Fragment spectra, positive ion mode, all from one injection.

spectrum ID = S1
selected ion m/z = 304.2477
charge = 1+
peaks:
74.0594 [15] C3H8NO+
92.0701 [38] C3H10NO2+
95.0851 [5] C7H11+
135.0548 [4]
268.2273 [32]
269.2303 [5]
286.2376 [100] C16H32NO3+ (H2O lost)
287.2415 [19]
ID: C16H34NO4+; most likely C16H33NO4 as [M+H]+. No structure assigned. Estimated probability 0.97. It comes off at 6.7 min.

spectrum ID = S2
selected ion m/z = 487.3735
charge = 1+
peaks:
70.0640 [5] C4H8N+
112.0753 [100] C6H10NO+
113.0786 [7]
126.0909 [5] C7H12NO+
129.1017 [14] C6H13N2O+
130.0854 [10] C6H12NO2+
172.0969 [19] C8H14NO3+
189.1224 [48] C8H17N2O3+
237.1230 [6] C12H17N2O3+
291.1432 [14]
451.3506 [35] C26H47N2O4+ (2 H2O lost)
452.3560 [10]
469.3611 [27] C26H49N2O5+ (H2O lost)
470.3658 [12]
487.3767 [18] C26H51N2O6+ precursor
ID: C26H51N2O6+; most likely C26H50N2O6 as [M+H]+. No structure assigned. Estimated probability 0.86. It comes off at 8.0 min.

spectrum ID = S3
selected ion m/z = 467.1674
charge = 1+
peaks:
131.1181 [5]
145.1324 [15]
245.0784 [100] C12H14NaO4+
246.0806 [14]
ID: Composition C24H28NaO8+; not identified further. Estimated probability 0.90. It comes off at 7.8 min.

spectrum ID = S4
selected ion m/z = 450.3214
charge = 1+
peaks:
76.0384 [13] C2H6NO2+
81.0692 [19] C6H9+
93.0700 [13] C7H9+
95.0845 [10] C7H11+
105.0689 [7] C8H9+
107.0847 [13] C8H11+
121.1007 [12] C9H13+
133.1004 [13] C10H13+
135.1166 [18] C10H15+
137.0455 [9]
145.1001 [11] C11H13+
147.1163 [19] C11H15+
149.1322 [11] C11H17+
158.0808 [14] C7H12NO3+
159.1170 [15] C12H15+
161.1321 [24] C12H17+
173.1317 [8] C13H17+
175.1475 [16] C13H19+
177.1274 [11] C12H17O+
187.1474 [9] C14H19+
201.1629 [18] C15H21+
215.1795 [9]
321.2579 [12]
339.2687 [22]
414.2994 [100] C26H40NO3+ (2 H2O lost)
415.3036 [26]
432.3108 [32] C26H42NO4+ (H2O lost)
433.3139 [9]
ID: C26H43NO5, seen as [M+H]+. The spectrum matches Glycoursodeoxycholic acid, CC(CCC(=O)NCC(=O)O)C1CCC2C3C(O)CC4CC(O)CCC4(C)C3CCC12C (MSI level 2). The isomer glycodeoxycholic acid (CC(CCC(=O)NCC(=O)O)C1CCC2C3CCC4CC(O)CCC4(C)C3CC(O)C12C) fits about as well. It comes off at 8.3 min.

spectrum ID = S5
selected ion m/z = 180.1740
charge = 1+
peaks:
80.0494 [6] C5H6N+ (C7H16 lost)
81.0568 [6]
83.0725 [4]
94.0642 [4] C6H8N+ (C6H14 lost)
96.0806 [35] C6H10N+ (C6H12 lost)
97.0645 [5]
108.0806 [9] C7H10N+ (C5H12 lost)
109.0878 [15]
110.0947 [4]
180.1747 [100] C12H22N+ precursor
ID: Composition C12H22N+; not identified further. Estimated probability 1.00. It comes off at 7.1 min.

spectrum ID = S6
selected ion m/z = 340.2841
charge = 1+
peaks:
84.0804 [7] C5H10N+
86.0596 [20] C4H8NO+
96.0806 [10] C6H10N+
97.0642 [22] C6H9O+
262.2527 [100] C18H32N+ (C2H6O3 lost)
263.2557 [19]
304.2631 [51] C20H34NO+ (2 H2O lost)
305.2669 [11]
322.2737 [37] C20H36NO2+ (H2O lost)
323.2766 [7]
ID: C20H38NO3+; most likely C20H37NO3 as [M+H]+. No structure assigned. Estimated probability 0.90. It comes off at 8.2 min.

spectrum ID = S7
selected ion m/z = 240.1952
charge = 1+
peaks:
95.0850 [11] C7H11+ (C7H15NO2 lost)
96.0804 [15] C6H10N+ (C8H16O2 lost)
97.0643 [36] C6H9O+ (C8H17NO lost)
180.1741 [100] C12H22N+ (C2H4O2 lost)
181.1586 [13] C12H21O+ (C2H5NO lost)
181.1773 [16]
222.1850 [44] C14H24NO+ (H2O lost)
223.1875 [9]
240.1949 [8] C14H26NO2+ precursor
ID: Composition C14H26NO2+; not identified further. Estimated probability 1.00. It comes off at 7.0 min.

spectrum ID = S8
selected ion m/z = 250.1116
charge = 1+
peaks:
134.0458 [34] C5H4N5+ (C6H12S lost)
165.0223 [12] C6H5N4S+ (C5H11N lost)
182.0492 [100] C6H8N5S+ (C5H8 lost)
183.0512 [9]
194.0496 [12] C7H8N5S+ (C4H8 lost)
250.1122 [79] C11H16N5S+ precursor
ID: C11H16N5S+; most likely C11H15N5S as [M+H]+. No structure assigned. Class: Imidazopyrimidines. Estimated probability 0.98. It comes off at 7.2 min.
Ranked candidates for C11H15N5S [M+H]+: 34% N-(3-methylbut-2-enyl)-2-methylsulfanyl-7H-purin-6-amine, CSc1nc(NCC=C(C)C)c2[nH]cnc2n1; 66% something else

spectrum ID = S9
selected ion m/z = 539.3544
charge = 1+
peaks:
279.1566 [18] C14H24NaO4+
280.1604 [5]
281.1720 [100] C14H26NaO4+
282.1754 [14]
ID: Composition C28H52NaO8+; not identified further. Estimated probability 1.00. It comes off at 7.2 min.

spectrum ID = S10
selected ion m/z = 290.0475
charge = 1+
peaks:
123.0667 [7]
132.0440 [5] C8H6NO+ (C6H6O3S lost)
160.0390 [15] C9H6NO2+ (C5H6O2S lost)
199.0208 [7] C12H7OS+ (C2H5NO3 lost)
210.0546 [18] C13H8NO2+ (CH4O2S lost)
216.0110 [66] C11H6NO2S+ (C3H6O2 lost)
217.0172 [12]
227.0163 [19]
244.0422 [68] C13H10NO2S+ (CH2O2 lost)
245.0471 [11]
261.0985 [7]
290.0478 [100] C14H12NO4S+ precursor
ID: C14H12NO4S+; most likely C14H11NO4S as [M+H]+. No structure assigned. Estimated probability 0.97. It comes off at 7.3 min.
Ranked candidates for C14H11NO4S [M+H]+: 20% O=C1C2=C(SCCC(C(=O)O)N2)C(=O)c2ccccc21 (in silico); 80% something else

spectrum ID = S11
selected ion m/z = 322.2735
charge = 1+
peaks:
86.0591 [5] C4H8NO+
96.0804 [15] C6H10N+
97.0646 [22] C6H9O+
262.2528 [100] C18H32N+ (C2H4O2 lost)
263.2562 [18]
304.2637 [40]
305.2674 [8]
322.2743 [13] C20H36NO2+ precursor
ID: Composition C20H36NO2+; not identified further. Estimated probability 1.00. It comes off at 8.2 min.

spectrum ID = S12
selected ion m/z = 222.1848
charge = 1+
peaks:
96.0804 [35] C6H10N+ (C8H14O lost)
109.0881 [10]
180.1744 [100] C12H22N+ (C2H2O lost)
181.1780 [11]
222.1849 [16] C14H24NO+ precursor
ID: Composition C14H24NO+; not identified further. Estimated probability 0.99. It comes off at 7.1 min.

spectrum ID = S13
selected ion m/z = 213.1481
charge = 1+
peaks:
73.0281 [11] C3H5O2+ (C9H16O lost)
77.0379 [14] C6H5+ (C6H16O3 lost)
79.0535 [52] C6H7+ (C6H14O3 lost)
81.0693 [30] C6H9+ (C6H12O3 lost)
83.0487 [22] C5H7O+ (C7H14O2 lost)
85.0279 [12] C4H5O2+ (C8H16O lost)
91.0537 [33] C7H7+ (C5H14O3 lost)
93.0693 [95] C7H9+ (C5H12O3 lost)
95.0848 [35] C7H11+ (C5H10O3 lost)
97.1010 [39] C7H13+ (C5H8O3 lost)
99.0435 [22] C5H7O2+ (C7H14O lost)
101.0228 [30] C4H5O3+ (C8H16 lost)
107.0852 [27] C8H11+ (C4H10O3 lost)
111.0438 [50] C6H7O2+ (C6H14O lost)
121.0645 [22]
133.1010 [20] C10H13+ (C2H8O3 lost)
135.0805 [21] C9H11O+ (C3H10O2 lost)
135.1164 [95] C10H15+ (C2H6O3 lost)
136.1204 [10]
139.0752 [19] C8H11O2+ (C4H10O lost)
149.1323 [18] C11H17+ (CH2O2 + H2O lost)
153.0912 [16] C9H13O2+ (C3H8O lost)
159.1167 [21] C12H15+ (3 H2O lost)
167.1424 [10] C11H19O+ (CH2O2 lost)
177.1269 [67] C12H17O+ (2 H2O lost)
195.1378 [100] C12H19O2+ (H2O lost)
196.1407 [11]
213.1482 [26] C12H21O3+ precursor
ID: Composition C12H21O3+; not identified further. Estimated probability 1.00. It comes off at 5.9 min.

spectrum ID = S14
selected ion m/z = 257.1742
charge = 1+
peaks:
79.0536 [32] C6H7+ (C8H18O4 lost)
81.0690 [24] C6H9+ (C8H16O4 lost)
91.0540 [20] C7H7+ (C7H18O4 lost)
93.0696 [40] C7H9+ (C7H16O4 lost)
95.0848 [32] C7H11+ (C7H14O4 lost)
97.0639 [16] C6H9O+ (C8H16O3 lost)
105.0697 [23] C8H9+ (C6H16O4 lost)
107.0855 [25] C8H11+ (C6H14O4 lost)
109.1007 [8] C8H13+ (C6H12O4 lost)
119.0854 [19] C9H11+ (C5H14O4 lost)
121.1007 [66] C9H13+ (C5H12O4 lost)
133.1002 [13] C10H13+ (C4H12O4 lost)
135.1167 [11] C10H15+ (C4H10O4 lost)
145.1009 [15] C11H13+ (C3H12O4 lost)
161.1324 [72] C12H17+ (C2H8O4 lost)
163.1477 [31] C12H19+ (C2H6O4 lost)
175.1475 [9] C13H19+ (CH6O4 lost)
179.1430 [22] C12H19O+ (C2H6O3 lost)
181.1584 [28] C12H21O+ (C2H4O3 lost)
185.1318 [13] C14H17+ (H8O4 lost)
197.1533 [69] C12H21O2+ (C2H4O2 lost)
198.1569 [10]
203.1425 [18] C14H19O+ (3 H2O lost)
221.1535 [100] C14H21O2+ (2 H2O lost)
222.1567 [18]
223.1679 [13]
239.1634 [23] C14H23O3+ (H2O lost)
241.1785 [15]
ID: C14H25O4+; most likely C14H24O4 as [M+H]+. No structure assigned. Estimated probability 0.77. It comes off at 7.4 min.

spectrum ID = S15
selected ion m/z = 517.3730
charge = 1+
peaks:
81.0691 [10] C6H9+
95.0850 [8] C7H11+
107.0855 [6] C8H11+
109.1003 [6] C8H13+
121.1005 [13] C9H13+
123.1163 [6] C9H15+
129.0540 [8] C6H9O3+
137.1327 [5] C10H17+
161.1319 [5] C12H17+
163.1479 [77] C12H19+
164.1513 [10]
181.1581 [71] C12H21O+
182.1620 [7]
187.1478 [9] C14H19+
205.1587 [12] C14H21O+
223.1691 [28] C14H23O2+
239.1643 [5]
241.1797 [100] C14H25O3+
242.1830 [16]
257.1747 [5] C14H25O4+
259.1900 [66] C14H27O4+
260.1936 [9]
ID: Composition C28H53O8+; not identified further. Estimated probability 0.97. It comes off at 7.3 min.

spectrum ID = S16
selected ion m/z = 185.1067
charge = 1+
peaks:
66.0333 [1] C4H4N+ (C8H9N lost)
80.0486 [1] C5H6N+ (C7H7N lost)
91.0539 [12] C7H7+ (C5H6N2 lost)
92.0571 [1]
93.0446 [1] C5H5N2+ (C7H8 lost)
94.0522 [1]
103.0539 [2] C8H7+ (C4H6N2 lost)
105.0696 [1] C8H9+ (C4H4N2 lost)
107.0601 [6] C6H7N2+ (C6H6 lost)
108.0671 [2] C6H8N2+•
115.0539 [15] C9H7+ (C3H6N2 lost)
116.0577 [2]
117.0694 [2] C9H9+ (C3H4N2 lost)
118.0651 [2] C8H8N+ (C4H5N lost)
125.0708 [2]
128.0502 [1]
130.0653 [2] C9H8N+ (C3H5N lost)
141.0700 [1] C11H9+ (CH4N2 lost)
143.0726 [3] C10H9N+•
144.0804 [2] C10H10N+ (C2H3N lost)
155.0610 [1]
158.0967 [1] C11H12N+ (HCN lost)
167.0733 [2]
168.0800 [3] C12H10N+ (NH3 lost)
169.0763 [5]
170.0833 [5] C11H10N2+•
183.0919 [5]
185.1069 [100] C12H13N2+ precursor
ID: C12H13N2+; most likely C12H12N2 as [M+H]+. No structure assigned. Estimated probability 0.97. It comes off at 7.0 min.
Ranked candidates for C12H12N2 [M+H]+: 20% 2-benzyl-5-methylpyrazine, Cc1cnc(Cc2ccccc2)cn1; 16% 2-benzyl-3-methylpyrazine, Cc1nccnc1Cc1ccccc1; 3% 2-benzyl-6-methylpyrazine, Cc1cncc(Cc2ccccc2)n1; 61% something else

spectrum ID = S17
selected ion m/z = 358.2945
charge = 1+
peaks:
84.0803 [6] C5H10N+
86.0594 [13] C4H8NO+
96.0806 [4] C6H10N+
97.0642 [18] C6H9O+
262.2528 [100] C18H32N+ (C2H8O4 lost)
263.2555 [21]
304.2633 [15] C20H34NO+ (3 H2O lost)
322.2739 [49] C20H36NO2+ (2 H2O lost)
323.2769 [11]
ID: Composition C20H40NO4+; not identified further. Estimated probability 0.99. It comes off at 8.2 min.

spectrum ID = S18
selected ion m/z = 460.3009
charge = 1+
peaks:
74.0593 [68] C3H8NO+
84.0443 [5] C4H6NO+
90.0545 [36] C3H8NO2+
95.0852 [7] C7H11+
101.0703 [10] C4H9N2O+
109.1005 [6] C8H13+
113.0706 [6] C5H9N2O+
121.1012 [8] C9H13+
141.0660 [7] C6H9N2O2+
147.0763 [100] C5H11N2O3+
148.0793 [7]
177.1638 [5] C13H21+
250.2170 [14]
268.2279 [11]
278.2114 [22] C17H28NO2+ (C5H14N2O5 lost)
291.2064 [7]
296.2219 [61] C17H30NO3+ (C5H12N2O4 lost)
297.2255 [12]
307.2377 [6] C18H31N2O2+ (C4H11NO5 lost)
335.2331 [10]
353.2432 [4] C19H33N2O4+ (C3H9NO3 lost)
424.2812 [16]
442.2914 [23]
443.2951 [6]
ID: C22H42N3O7+; most likely C22H41N3O7 as [M+H]+. No structure assigned. Estimated probability 0.94. It comes off at 7.1 min.
Ranked candidates for C22H41N3O7 [M+H]+: 21% CCCCCCCCCCC(O)CC(=O)NC(C(=O)NCC(=O)NC(C)C(=O)O)C(C)O (in silico); 79% something else

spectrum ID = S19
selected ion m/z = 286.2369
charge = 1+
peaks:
69.0692 [5] C5H9+
74.0594 [41] C3H8NO+
79.0539 [5] C6H7+
81.0695 [5] C6H9+
92.0702 [100] C3H10NO2+ (C13H22O lost)
93.0702 [9] C7H9+ (C9H23NO3 lost)
95.0852 [10] C7H11+ (C9H21NO3 lost)
109.1017 [5]
121.1001 [7] C9H13+ (C7H19NO3 lost)
268.2269 [62] C16H30NO2+ (H2O lost)
269.2296 [13]
286.2373 [76] C16H32NO3+ precursor
ID: Level 3: related to FA 13:1 amide of threonine, with -CO (-27.9949 Da). 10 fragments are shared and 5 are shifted. Ion C16H32NO3+, neutral C16H31NO3. Treat the relationship as a lead only. It comes off at 6.7 min.

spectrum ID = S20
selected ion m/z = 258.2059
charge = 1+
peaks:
84.0799 [7] C5H10N+ (C9H18O3 lost)
85.0643 [8] C5H9O+ (C9H19NO2 lost)
86.0595 [35] C4H8NO+ (C10H20O2 lost)
95.0852 [10] C7H11+ (C7H17NO3 lost)
96.0807 [15] C6H10N+ (C8H18O3 lost)
97.0643 [28] C6H9O+ (C8H19NO2 lost)
107.0846 [5] C8H11+ (C6H17NO3 lost)
180.1744 [100] C12H22N+ (C2H6O3 lost)
181.1591 [9]
181.1776 [16]
222.1849 [81] C14H24NO+ (2 H2O lost)
223.1888 [13]
240.1955 [42] C14H26NO2+ (H2O lost)
241.1985 [8]
256.2280 [5]
ID: Lipid Cer 14:1;O2 (C14H27NO3, [M+H]+); chains and positions are not fixed. Estimated probability 0.93. It comes off at 7.0 min.

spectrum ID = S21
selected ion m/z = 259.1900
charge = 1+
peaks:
67.0538 [13] C5H7+ (C9H20O4 lost)
79.0537 [38] C6H7+ (C8H20O4 lost)
81.0694 [57] C6H9+ (C8H18O4 lost)
91.0541 [20] C7H7+ (C7H20O4 lost)
93.0692 [50] C7H9+ (C7H18O4 lost)
95.0852 [69] C7H11+ (C7H16O4 lost)
97.0643 [11] C6H9O+ (C8H18O3 lost)
105.0700 [15] C8H9+ (C6H18O4 lost)
107.0851 [42] C8H11+ (C6H16O4 lost)
109.1007 [15] C8H13+ (C6H14O4 lost)
119.0853 [13] C9H11+ (C5H16O4 lost)
121.1010 [74] C9H13+ (C5H14O4 lost)
123.1164 [9] C9H15+ (C5H12O4 lost)
129.0541 [14] C6H9O3+ (C8H18O lost)
135.1165 [10] C10H15+ (C4H12O4 lost)
145.1008 [11] C11H13+ (C3H14O4 lost)
161.1323 [32] C12H17+ (C2H10O4 lost)
163.1480 [100] C12H19+ (C2H8O4 lost)
164.1512 [15]
181.1588 [92] C12H21O+ (C2H6O3 lost)
182.1624 [12]
187.1492 [8]
197.1535 [17] C12H21O2+ (C2H6O2 lost)
205.1594 [13]
221.1539 [32]
222.1566 [9]
223.1690 [30] C14H23O2+ (2 H2O lost)
241.1799 [32]
ID: C14H27O4+; most likely C14H26O4 as [M+H]+. No structure assigned. Estimated probability 0.91. It comes off at 7.4 min.

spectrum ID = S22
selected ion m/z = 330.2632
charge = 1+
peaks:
79.0534 [4] C6H7+
81.0690 [12] C6H9+
83.0853 [4] C6H11+
84.0806 [5] C5H10N+
85.0640 [6] C5H9O+
86.0596 [16] C4H8NO+
93.0693 [8] C7H9+
95.0851 [17] C7H11+
96.0801 [5] C6H10N+
97.0643 [21] C6H9O+
107.0855 [6] C8H11+
109.1003 [13] C8H13+
121.1012 [8] C9H13+
123.1167 [4] C9H15+
135.1164 [7] C10H15+ (C8H21NO4 lost)
147.1159 [5] C11H15+ (C7H21NO4 lost)
234.2215 [100] C16H28N+ (C2H8O4 lost)
235.2249 [15]
261.2216 [6]
276.2322 [33]
277.2314 [8]
279.2321 [13]
294.2426 [74] C18H32NO2+ (2 H2O lost)
295.2456 [17]
296.2570 [17]
312.2528 [9] C18H34NO3+ (H2O lost)
314.2697 [6]
330.2621 [5] C18H36NO4+ precursor
ID: Composition C18H36NO4+; not identified further. Estimated probability 1.00. It comes off at 6.8 min.

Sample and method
Acquired on: impact II
Run type: blank
Method: positive mode, impact II
Dataset: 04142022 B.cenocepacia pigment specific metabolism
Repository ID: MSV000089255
